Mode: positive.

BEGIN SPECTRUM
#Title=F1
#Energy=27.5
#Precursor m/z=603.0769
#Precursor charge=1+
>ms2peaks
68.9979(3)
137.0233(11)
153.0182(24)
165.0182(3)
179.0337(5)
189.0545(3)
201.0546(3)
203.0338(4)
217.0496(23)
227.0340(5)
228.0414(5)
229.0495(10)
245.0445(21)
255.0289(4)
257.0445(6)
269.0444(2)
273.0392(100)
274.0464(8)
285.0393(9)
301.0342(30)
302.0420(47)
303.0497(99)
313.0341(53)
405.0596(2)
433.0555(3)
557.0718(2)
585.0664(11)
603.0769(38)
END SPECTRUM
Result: Composition C30H19O14+; not identified further. Likely class: Flavonoids. (p = 0.99).
Fragment ions: 137.0233 C7H5O3+; 153.0182 C7H5O4+; 179.0337 C9H7O4+; 203.0338 C11H7O4+; 217.0496 C12H9O4+; 227.0340 C13H7O4+; 229.0495 C13H9O4+; 245.0445 C13H9O5+; 257.0445 C14H9O5+; 273.0392 C14H9O6+; 285.0393 C15H9O6+; 301.0342 C15H9O7+; 302.0420 C15H10O7+•; 303.0497 C15H11O7+; 313.0341 C16H9O7+; 585.0664 C30H17O13+; 603.0769 precursor

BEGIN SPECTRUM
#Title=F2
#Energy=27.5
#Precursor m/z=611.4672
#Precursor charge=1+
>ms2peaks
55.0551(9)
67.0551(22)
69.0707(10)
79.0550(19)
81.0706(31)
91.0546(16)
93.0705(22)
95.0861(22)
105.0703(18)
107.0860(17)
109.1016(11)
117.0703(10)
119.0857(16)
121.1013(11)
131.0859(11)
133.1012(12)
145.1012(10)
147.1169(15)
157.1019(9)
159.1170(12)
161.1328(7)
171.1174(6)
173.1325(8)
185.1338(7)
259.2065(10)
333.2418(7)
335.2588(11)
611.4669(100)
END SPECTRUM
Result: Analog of DG 36:6; mass difference -2.0157, -H2. 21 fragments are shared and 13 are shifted. That gives C39H62O5 ([M+H]+). Suggests two fewer hydrogens (one more ring or double bond). Treat the relationship as a lead only.
Fragment ions: 55.0551 C4H7+; 67.0551 C5H7+; 69.0707 C5H9+; 79.0550 C6H7+; 81.0706 C6H9+; 91.0546 C7H7+; 93.0705 C7H9+; 95.0861 C7H11+; 105.0703 C8H9+; 107.0860 C8H11+; 109.1016 C8H13+; 117.0703 C9H9+; 119.0857 C9H11+; 121.1013 C9H13+; 131.0859 C10H11+; 133.1012 C10H13+; 145.1012 C11H13+; 147.1169 C11H15+; 157.1019 C12H13+; 159.1170 C12H15+; 161.1328 C12H17+; 171.1174 C13H15+; 173.1325 C13H17+; 185.1338 C14H17+; 259.2065 C18H27O+; 335.2588 C21H35O3+; 611.4669 precursor

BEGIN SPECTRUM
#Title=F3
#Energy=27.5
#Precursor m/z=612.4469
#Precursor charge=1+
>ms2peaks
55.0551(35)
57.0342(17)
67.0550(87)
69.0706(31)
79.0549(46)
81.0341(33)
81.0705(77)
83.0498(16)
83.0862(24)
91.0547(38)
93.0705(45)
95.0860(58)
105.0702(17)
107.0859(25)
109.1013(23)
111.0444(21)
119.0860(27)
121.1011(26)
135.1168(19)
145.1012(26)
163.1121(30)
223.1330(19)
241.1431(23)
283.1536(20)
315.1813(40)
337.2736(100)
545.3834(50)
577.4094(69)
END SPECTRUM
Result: Likely formula C34H58O8 ([M+NH4]+, ion C34H62NO8+). (p = 1.00).
Fragment ions: 55.0551 C4H7+; 57.0342 C3H5O+; 67.0550 C5H7+; 69.0706 C5H9+; 79.0549 C6H7+; 81.0341 C5H5O+; 81.0705 C6H9+; 83.0498 C5H7O+; 83.0862 C6H11+; 91.0547 C7H7+; 93.0705 C7H9+; 95.0860 C7H11+; 105.0702 C8H9+; 107.0859 C8H11+; 109.1013 C8H13+; 111.0444 C6H7O2+; 119.0860 C9H11+; 121.1011 C9H13+; 135.1168 C10H15+; 145.1012 C11H13+; 163.1121 C11H15O+; 223.1330 C13H19O3+; 241.1431 C13H21O4+; 283.1536 C15H23O5+; 315.1813 C16H27O6+; 337.2736 C21H37O3+; 545.3834 C33H53O6+; 577.4094 C34H57O7+

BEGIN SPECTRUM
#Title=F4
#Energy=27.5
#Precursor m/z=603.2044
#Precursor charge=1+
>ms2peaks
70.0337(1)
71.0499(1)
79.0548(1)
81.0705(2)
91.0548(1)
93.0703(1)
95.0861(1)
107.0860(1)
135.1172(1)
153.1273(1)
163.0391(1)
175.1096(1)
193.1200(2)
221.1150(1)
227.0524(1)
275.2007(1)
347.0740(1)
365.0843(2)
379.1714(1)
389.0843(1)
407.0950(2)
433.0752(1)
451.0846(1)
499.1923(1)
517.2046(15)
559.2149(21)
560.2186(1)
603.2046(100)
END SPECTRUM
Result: Likely formula C28H36O13 ([M+Na]+, ion C28H36NaO13+). (p = 0.98).
Fragment ions: 81.0705 C6H9+; 93.0703 C7H9+; 135.1172 C10H15+; 163.0391 C9H7O3+; 193.1200 C10H18NaO2+; 275.2007 C18H27O2+; 347.0740 C15H16NaO8+; 365.0843 C15H18NaO9+; 407.0950 C17H20NaO10+; 451.0846 C18H20NaO12+; 517.2046 C25H34NaO10+; 559.2149 C27H36NaO11+; 603.2046 precursor

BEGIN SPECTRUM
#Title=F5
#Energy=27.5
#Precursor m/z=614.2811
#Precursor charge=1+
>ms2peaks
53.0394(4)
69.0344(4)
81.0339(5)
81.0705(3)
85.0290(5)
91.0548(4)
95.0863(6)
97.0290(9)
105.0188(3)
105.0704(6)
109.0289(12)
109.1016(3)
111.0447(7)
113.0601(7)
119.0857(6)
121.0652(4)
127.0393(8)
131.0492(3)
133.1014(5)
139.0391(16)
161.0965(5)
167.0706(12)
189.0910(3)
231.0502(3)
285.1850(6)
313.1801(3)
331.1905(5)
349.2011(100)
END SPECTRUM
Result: Likely formula C29H40O13 ([M+NH4]+, ion C29H44NO13+). Likely class: Prenol lipids. (p = 0.99).
Fragment ions: 81.0339 C5H5O+; 85.0290 C4H5O2+; 95.0863 C7H11+; 97.0290 C5H5O2+; 105.0704 C8H9+; 109.0289 C6H5O2+; 111.0447 C6H7O2+; 113.0601 C6H9O2+; 119.0857 C9H11+; 127.0393 C6H7O3+; 133.1014 C10H13+; 139.0391 C7H7O3+; 161.0965 C11H13O+; 167.0706 C9H11O3+; 285.1850 C19H25O2+; 331.1905 C20H27O4+; 349.2011 C20H29O5+

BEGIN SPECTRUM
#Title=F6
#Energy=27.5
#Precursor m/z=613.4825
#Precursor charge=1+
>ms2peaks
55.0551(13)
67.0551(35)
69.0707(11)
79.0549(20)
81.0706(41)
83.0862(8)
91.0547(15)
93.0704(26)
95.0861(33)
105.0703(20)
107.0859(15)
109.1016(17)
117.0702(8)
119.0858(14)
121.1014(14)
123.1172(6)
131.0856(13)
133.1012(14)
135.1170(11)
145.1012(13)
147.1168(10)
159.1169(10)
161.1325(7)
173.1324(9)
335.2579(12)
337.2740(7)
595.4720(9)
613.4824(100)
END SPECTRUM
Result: Likely formula C39H64O5 ([M+H]+, ion C39H65O5+). Likely class: Glycerolipids. (p = 0.98).
Fragment ions: 55.0551 C4H7+; 67.0551 C5H7+; 69.0707 C5H9+; 79.0549 C6H7+; 81.0706 C6H9+; 83.0862 C6H11+; 91.0547 C7H7+; 93.0704 C7H9+; 95.0861 C7H11+; 105.0703 C8H9+; 107.0859 C8H11+; 109.1016 C8H13+; 117.0702 C9H9+; 119.0858 C9H11+; 121.1014 C9H13+; 123.1172 C9H15+; 131.0856 C10H11+; 133.1012 C10H13+; 135.1170 C10H15+; 145.1012 C11H13+; 147.1168 C11H15+; 159.1169 C12H15+; 161.1325 C12H17+; 173.1324 C13H17+; 335.2579 C21H35O3+; 337.2740 C21H37O3+; 595.4720 C39H63O4+; 613.4824 precursor

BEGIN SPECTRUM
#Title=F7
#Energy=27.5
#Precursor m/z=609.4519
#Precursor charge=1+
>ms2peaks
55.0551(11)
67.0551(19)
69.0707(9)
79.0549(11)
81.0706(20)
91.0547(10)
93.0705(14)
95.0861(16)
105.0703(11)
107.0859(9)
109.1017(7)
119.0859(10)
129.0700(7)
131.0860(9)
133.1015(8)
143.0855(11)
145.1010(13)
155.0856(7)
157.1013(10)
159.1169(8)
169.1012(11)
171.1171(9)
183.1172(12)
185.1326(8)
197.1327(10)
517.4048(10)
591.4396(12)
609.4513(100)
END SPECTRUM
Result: Composition C39H61O5+; not identified further. (p = 0.95).
Fragment ions: 55.0551 C4H7+; 67.0551 C5H7+; 69.0707 C5H9+; 79.0549 C6H7+; 81.0706 C6H9+; 91.0547 C7H7+; 93.0705 C7H9+; 95.0861 C7H11+; 105.0703 C8H9+; 107.0859 C8H11+; 109.1017 C8H13+; 119.0859 C9H11+; 129.0700 C10H9+; 131.0860 C10H11+; 133.1015 C10H13+; 143.0855 C11H11+; 145.1010 C11H13+; 155.0856 C12H11+; 157.1013 C12H13+; 159.1169 C12H15+; 169.1012 C13H13+; 171.1171 C13H15+; 183.1172 C14H15+; 185.1326 C14H17+; 197.1327 C15H17+; 517.4048 C36H53O2+; 609.4513 precursor

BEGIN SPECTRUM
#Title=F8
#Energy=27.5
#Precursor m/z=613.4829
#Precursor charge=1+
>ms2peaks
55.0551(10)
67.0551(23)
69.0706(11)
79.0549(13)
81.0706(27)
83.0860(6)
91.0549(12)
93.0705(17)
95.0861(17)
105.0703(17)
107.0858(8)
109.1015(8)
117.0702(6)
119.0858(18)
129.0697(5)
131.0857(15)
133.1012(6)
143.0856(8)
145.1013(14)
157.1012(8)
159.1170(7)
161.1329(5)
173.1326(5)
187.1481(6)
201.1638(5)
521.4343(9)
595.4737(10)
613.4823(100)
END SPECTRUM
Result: Likely formula C39H64O5 ([M+H]+, ion C39H65O5+). Likely class: Glycerolipids. (p = 0.96).
Fragment ions: 55.0551 C4H7+; 67.0551 C5H7+; 69.0706 C5H9+; 79.0549 C6H7+; 81.0706 C6H9+; 83.0860 C6H11+; 91.0549 C7H7+; 93.0705 C7H9+; 95.0861 C7H11+; 105.0703 C8H9+; 107.0858 C8H11+; 109.1015 C8H13+; 117.0702 C9H9+; 119.0858 C9H11+; 129.0697 C10H9+; 131.0857 C10H11+; 133.1012 C10H13+; 143.0856 C11H11+; 145.1013 C11H13+; 157.1012 C12H13+; 159.1170 C12H15+; 161.1329 C12H17+; 173.1326 C13H17+; 187.1481 C14H19+; 201.1638 C15H21+; 595.4737 C39H63O4+; 613.4823 precursor

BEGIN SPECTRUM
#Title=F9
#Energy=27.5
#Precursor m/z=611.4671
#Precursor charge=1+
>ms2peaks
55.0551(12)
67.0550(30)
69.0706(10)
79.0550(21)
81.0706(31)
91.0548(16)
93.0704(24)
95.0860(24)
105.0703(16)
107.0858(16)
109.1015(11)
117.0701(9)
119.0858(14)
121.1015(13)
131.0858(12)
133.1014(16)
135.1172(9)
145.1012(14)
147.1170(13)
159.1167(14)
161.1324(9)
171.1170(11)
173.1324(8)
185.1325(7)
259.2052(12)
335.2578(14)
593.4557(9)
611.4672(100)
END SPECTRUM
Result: Composition C39H63O5+; not identified further. (p = 0.99).
Fragment ions: 55.0551 C4H7+; 67.0550 C5H7+; 69.0706 C5H9+; 79.0550 C6H7+; 81.0706 C6H9+; 91.0548 C7H7+; 93.0704 C7H9+; 95.0860 C7H11+; 105.0703 C8H9+; 107.0858 C8H11+; 109.1015 C8H13+; 117.0701 C9H9+; 119.0858 C9H11+; 121.1015 C9H13+; 131.0858 C10H11+; 133.1014 C10H13+; 135.1172 C10H15+; 145.1012 C11H13+; 147.1170 C11H15+; 159.1167 C12H15+; 161.1324 C12H17+; 171.1170 C13H15+; 173.1324 C13H17+; 185.1325 C14H17+; 335.2578 C21H35O3+; 593.4557 C39H61O4+; 611.4672 precursor

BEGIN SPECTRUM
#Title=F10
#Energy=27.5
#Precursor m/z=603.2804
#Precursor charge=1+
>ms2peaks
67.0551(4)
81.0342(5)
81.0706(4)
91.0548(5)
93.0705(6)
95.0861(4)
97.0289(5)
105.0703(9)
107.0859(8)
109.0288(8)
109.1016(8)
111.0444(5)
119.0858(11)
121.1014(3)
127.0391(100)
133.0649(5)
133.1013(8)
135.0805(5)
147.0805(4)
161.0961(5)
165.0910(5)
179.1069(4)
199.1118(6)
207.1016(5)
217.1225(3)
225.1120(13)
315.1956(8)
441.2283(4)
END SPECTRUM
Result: Composition C32H43O11+; not identified further. (p = 0.95).
Fragment ions: 81.0342 C5H5O+; 81.0706 C6H9+; 91.0548 C7H7+; 93.0705 C7H9+; 95.0861 C7H11+; 97.0289 C5H5O2+; 105.0703 C8H9+; 107.0859 C8H11+; 109.0288 C6H5O2+; 109.1016 C8H13+; 111.0444 C6H7O2+; 119.0858 C9H11+; 127.0391 C6H7O3+; 133.0649 C9H9O+; 133.1013 C10H13+; 135.0805 C9H11O+; 147.0805 C10H11O+; 161.0961 C11H13O+; 165.0910 C10H13O2+; 199.1118 C14H15O+; 207.1016 C12H15O3+; 225.1120 C12H17O4+; 315.1956 C20H27O3+

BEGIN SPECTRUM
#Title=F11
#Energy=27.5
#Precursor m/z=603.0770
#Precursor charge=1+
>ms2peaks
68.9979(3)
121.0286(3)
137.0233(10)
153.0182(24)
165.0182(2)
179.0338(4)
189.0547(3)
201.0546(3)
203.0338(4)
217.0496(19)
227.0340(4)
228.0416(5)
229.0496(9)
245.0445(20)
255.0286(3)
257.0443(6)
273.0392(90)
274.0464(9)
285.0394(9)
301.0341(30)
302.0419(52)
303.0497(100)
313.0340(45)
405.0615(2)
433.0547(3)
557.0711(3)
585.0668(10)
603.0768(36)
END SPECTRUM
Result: Composition C30H19O14+; not identified further. Likely class: Flavonoids. (p = 0.99).
Fragment ions: 137.0233 C7H5O3+; 153.0182 C7H5O4+; 203.0338 C11H7O4+; 217.0496 C12H9O4+; 229.0496 C13H9O4+; 245.0445 C13H9O5+; 257.0443 C14H9O5+; 273.0392 C14H9O6+; 285.0394 C15H9O6+; 301.0341 C15H9O7+; 302.0419 C15H10O7+•; 303.0497 C15H11O7+; 313.0340 C16H9O7+; 585.0668 C30H17O13+; 603.0768 precursor

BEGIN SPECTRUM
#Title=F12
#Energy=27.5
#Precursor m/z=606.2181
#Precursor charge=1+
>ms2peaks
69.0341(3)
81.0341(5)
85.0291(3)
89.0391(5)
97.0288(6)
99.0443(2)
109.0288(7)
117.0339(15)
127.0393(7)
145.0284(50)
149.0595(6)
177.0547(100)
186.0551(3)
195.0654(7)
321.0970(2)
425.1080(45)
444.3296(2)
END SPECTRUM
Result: Likely formula C29H32O13 ([M+NH4]+, ion C29H36NO13+). (p = 0.98).
Fragment ions: 81.0341 C5H5O+; 89.0391 C7H5+; 97.0288 C5H5O2+; 109.0288 C6H5O2+; 117.0339 C8H5O+; 127.0393 C6H7O3+; 145.0284 C9H5O2+; 149.0595 C9H9O2+; 177.0547 C10H9O3+; 195.0654 C10H11O4+; 425.1080 C19H21O11+

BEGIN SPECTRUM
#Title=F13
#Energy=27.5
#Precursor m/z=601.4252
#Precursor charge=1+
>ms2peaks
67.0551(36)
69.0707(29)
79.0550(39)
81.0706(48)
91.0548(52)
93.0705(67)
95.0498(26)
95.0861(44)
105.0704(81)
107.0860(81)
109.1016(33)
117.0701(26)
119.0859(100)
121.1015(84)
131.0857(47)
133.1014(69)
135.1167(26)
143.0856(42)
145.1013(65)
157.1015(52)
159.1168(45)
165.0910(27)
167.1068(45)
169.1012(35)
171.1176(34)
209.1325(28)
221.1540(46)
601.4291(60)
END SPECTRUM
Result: Composition C40H57O4+; not identified further. Likely class: Prenol lipids. (p = 0.99).
Fragment ions: 67.0551 C5H7+; 69.0707 C5H9+; 79.0550 C6H7+; 81.0706 C6H9+; 91.0548 C7H7+; 93.0705 C7H9+; 95.0498 C6H7O+; 95.0861 C7H11+; 105.0704 C8H9+; 107.0860 C8H11+; 109.1016 C8H13+; 117.0701 C9H9+; 119.0859 C9H11+; 121.1015 C9H13+; 131.0857 C10H11+; 133.1014 C10H13+; 135.1167 C10H15+; 143.0856 C11H11+; 145.1013 C11H13+; 157.1015 C12H13+; 159.1168 C12H15+; 165.0910 C10H13O2+; 167.1068 C10H15O2+; 169.1012 C13H13+; 171.1176 C13H15+; 209.1325 C16H17+; 221.1540 C14H21O2+; 601.4291 precursor

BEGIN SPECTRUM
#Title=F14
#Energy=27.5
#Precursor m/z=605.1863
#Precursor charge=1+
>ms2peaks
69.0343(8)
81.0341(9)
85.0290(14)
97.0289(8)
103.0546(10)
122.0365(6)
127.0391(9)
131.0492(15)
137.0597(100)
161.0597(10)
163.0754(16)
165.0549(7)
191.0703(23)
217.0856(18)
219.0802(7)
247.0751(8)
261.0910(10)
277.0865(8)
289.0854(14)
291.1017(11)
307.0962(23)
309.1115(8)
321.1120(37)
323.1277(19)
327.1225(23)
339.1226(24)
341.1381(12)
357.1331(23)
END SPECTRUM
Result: Likely formula C29H32O14 ([M+H]+, ion C29H33O14+). (p = 0.81).
Fragment ions: 69.0343 C4H5O+; 81.0341 C5H5O+; 85.0290 C4H5O2+; 97.0289 C5H5O2+; 103.0546 C8H7+; 127.0391 C6H7O3+; 131.0492 C9H7O+; 137.0597 C8H9O2+; 161.0597 C10H9O2+; 163.0754 C10H11O2+; 165.0549 C9H9O3+; 191.0703 C11H11O3+; 217.0856 C13H13O3+; 219.0802 C16H11O+; 247.0751 C17H11O2+; 261.0910 C18H13O2+; 277.0865 C18H13O3+; 291.1017 C19H15O3+; 307.0962 C19H15O4+; 321.1120 C20H17O4+; 323.1277 C20H19O4+; 327.1225 C19H19O5+; 339.1226 C20H19O5+; 341.1381 C20H21O5+; 357.1331 C20H21O6+

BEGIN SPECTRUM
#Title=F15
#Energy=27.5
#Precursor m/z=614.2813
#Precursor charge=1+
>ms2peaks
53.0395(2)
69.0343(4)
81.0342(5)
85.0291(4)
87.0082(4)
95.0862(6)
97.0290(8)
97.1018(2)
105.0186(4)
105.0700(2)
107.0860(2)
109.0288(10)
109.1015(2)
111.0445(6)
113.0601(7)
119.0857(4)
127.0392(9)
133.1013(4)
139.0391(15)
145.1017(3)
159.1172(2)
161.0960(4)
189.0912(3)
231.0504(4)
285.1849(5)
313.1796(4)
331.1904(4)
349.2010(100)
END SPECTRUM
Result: Likely formula C29H40O13 ([M+NH4]+, ion C29H44NO13+). Likely class: Prenol lipids. (p = 0.99).
Fragment ions: 81.0342 C5H5O+; 95.0862 C7H11+; 97.0290 C5H5O2+; 109.0288 C6H5O2+; 111.0445 C6H7O2+; 113.0601 C6H9O2+; 119.0857 C9H11+; 127.0392 C6H7O3+; 139.0391 C7H7O3+; 161.0960 C11H13O+; 285.1849 C19H25O2+; 313.1796 C20H25O3+; 349.2010 C20H29O5+

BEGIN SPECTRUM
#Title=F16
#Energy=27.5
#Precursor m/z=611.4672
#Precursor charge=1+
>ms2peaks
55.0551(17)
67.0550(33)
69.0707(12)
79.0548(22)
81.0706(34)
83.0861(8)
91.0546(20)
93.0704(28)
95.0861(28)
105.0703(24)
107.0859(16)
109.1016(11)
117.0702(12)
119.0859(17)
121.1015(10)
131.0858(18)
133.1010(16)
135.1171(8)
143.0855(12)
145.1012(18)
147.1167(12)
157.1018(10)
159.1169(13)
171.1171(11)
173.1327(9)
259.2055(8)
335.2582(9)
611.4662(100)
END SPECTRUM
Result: Composition C39H63O5+; not identified further. (p = 0.99).
Fragment ions: 55.0551 C4H7+; 67.0550 C5H7+; 69.0707 C5H9+; 79.0548 C6H7+; 81.0706 C6H9+; 83.0861 C6H11+; 91.0546 C7H7+; 93.0704 C7H9+; 95.0861 C7H11+; 105.0703 C8H9+; 107.0859 C8H11+; 109.1016 C8H13+; 117.0702 C9H9+; 119.0859 C9H11+; 121.1015 C9H13+; 131.0858 C10H11+; 133.1010 C10H13+; 135.1171 C10H15+; 143.0855 C11H11+; 145.1012 C11H13+; 147.1167 C11H15+; 157.1018 C12H13+; 159.1169 C12H15+; 171.1171 C13H15+; 173.1327 C13H17+; 259.2055 C18H27O+; 335.2582 C21H35O3+; 611.4662 precursor

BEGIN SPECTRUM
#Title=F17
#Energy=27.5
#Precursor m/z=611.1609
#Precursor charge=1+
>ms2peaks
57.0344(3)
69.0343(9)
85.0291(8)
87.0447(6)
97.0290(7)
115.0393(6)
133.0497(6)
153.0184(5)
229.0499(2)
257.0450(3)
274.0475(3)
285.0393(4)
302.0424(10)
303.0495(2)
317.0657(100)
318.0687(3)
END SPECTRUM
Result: Composition C27H31O16+; not identified further. Likely class: Flavonoids. (p = 1.00).
Fragment ions: 69.0343 C4H5O+; 85.0291 C4H5O2+; 87.0447 C4H7O2+; 97.0290 C5H5O2+; 115.0393 C5H7O3+; 133.0497 C5H9O4+; 153.0184 C7H5O4+; 302.0424 C15H10O7+•; 317.0657 C16H13O7+

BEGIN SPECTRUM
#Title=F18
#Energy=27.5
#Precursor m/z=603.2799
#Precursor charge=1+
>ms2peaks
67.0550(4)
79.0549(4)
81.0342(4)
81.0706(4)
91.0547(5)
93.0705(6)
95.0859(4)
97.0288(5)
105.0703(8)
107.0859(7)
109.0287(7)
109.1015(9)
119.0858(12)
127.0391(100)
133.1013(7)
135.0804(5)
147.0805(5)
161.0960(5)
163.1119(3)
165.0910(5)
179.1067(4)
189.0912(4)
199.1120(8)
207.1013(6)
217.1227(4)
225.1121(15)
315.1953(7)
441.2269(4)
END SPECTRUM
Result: Composition C32H43O11+; not identified further. (p = 0.95).
Fragment ions: 91.0547 C7H7+; 93.0705 C7H9+; 95.0859 C7H11+; 97.0288 C5H5O2+; 105.0703 C8H9+; 107.0859 C8H11+; 109.0287 C6H5O2+; 109.1015 C8H13+; 119.0858 C9H11+; 127.0391 C6H7O3+; 133.1013 C10H13+; 135.0804 C9H11O+; 147.0805 C10H11O+; 161.0960 C11H13O+; 165.0910 C10H13O2+; 199.1120 C14H15O+; 207.1013 C12H15O3+; 217.1227 C14H17O2+; 225.1121 C12H17O4+; 315.1953 C20H27O3+; 441.2269 C26H33O6+

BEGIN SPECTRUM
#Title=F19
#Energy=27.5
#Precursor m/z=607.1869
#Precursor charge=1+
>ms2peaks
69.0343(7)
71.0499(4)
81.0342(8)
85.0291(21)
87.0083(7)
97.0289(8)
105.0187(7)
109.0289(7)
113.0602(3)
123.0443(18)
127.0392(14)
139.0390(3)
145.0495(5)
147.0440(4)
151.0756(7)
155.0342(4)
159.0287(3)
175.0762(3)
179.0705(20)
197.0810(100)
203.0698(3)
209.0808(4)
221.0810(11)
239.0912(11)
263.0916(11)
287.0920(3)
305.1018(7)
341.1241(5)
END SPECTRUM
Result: Composition C25H35O17+; not identified further. Likely class: Organooxygen compounds. (p = 0.99).
Fragment ions: 69.0343 C4H5O+; 71.0499 C4H7O+; 81.0342 C5H5O+; 85.0291 C4H5O2+; 87.0083 C3H3O3+; 97.0289 C5H5O2+; 105.0187 C3H5O4+; 109.0289 C6H5O2+; 123.0443 C7H7O2+; 127.0392 C6H7O3+; 145.0495 C6H9O4+; 151.0756 C9H11O2+; 155.0342 C7H7O4+; 179.0705 C10H11O3+; 197.0810 C10H13O4+; 221.0810 C12H13O4+; 239.0912 C12H15O5+; 263.0916 C14H15O5+; 305.1018 C16H17O6+; 341.1241 C16H21O8+

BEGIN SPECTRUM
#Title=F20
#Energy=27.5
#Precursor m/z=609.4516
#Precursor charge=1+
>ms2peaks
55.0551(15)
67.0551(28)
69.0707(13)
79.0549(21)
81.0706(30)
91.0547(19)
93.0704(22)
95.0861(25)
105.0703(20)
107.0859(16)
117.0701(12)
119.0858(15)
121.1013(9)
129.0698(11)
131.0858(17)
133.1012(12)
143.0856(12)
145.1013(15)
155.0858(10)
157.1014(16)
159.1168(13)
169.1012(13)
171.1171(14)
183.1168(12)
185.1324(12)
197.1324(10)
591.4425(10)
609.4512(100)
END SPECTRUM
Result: Composition C39H61O5+; not identified further. (p = 0.95).
Fragment ions: 55.0551 C4H7+; 67.0551 C5H7+; 69.0707 C5H9+; 79.0549 C6H7+; 81.0706 C6H9+; 91.0547 C7H7+; 93.0704 C7H9+; 95.0861 C7H11+; 105.0703 C8H9+; 107.0859 C8H11+; 117.0701 C9H9+; 119.0858 C9H11+; 121.1013 C9H13+; 129.0698 C10H9+; 131.0858 C10H11+; 133.1012 C10H13+; 143.0856 C11H11+; 145.1013 C11H13+; 155.0858 C12H11+; 157.1014 C12H13+; 159.1168 C12H15+; 169.1012 C13H13+; 171.1171 C13H15+; 183.1168 C14H15+; 185.1324 C14H17+; 197.1324 C15H17+; 591.4425 C39H59O4+; 609.4512 precursor

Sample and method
Study organism: Solidago canadensis
Instrument: Q Exactive
Study: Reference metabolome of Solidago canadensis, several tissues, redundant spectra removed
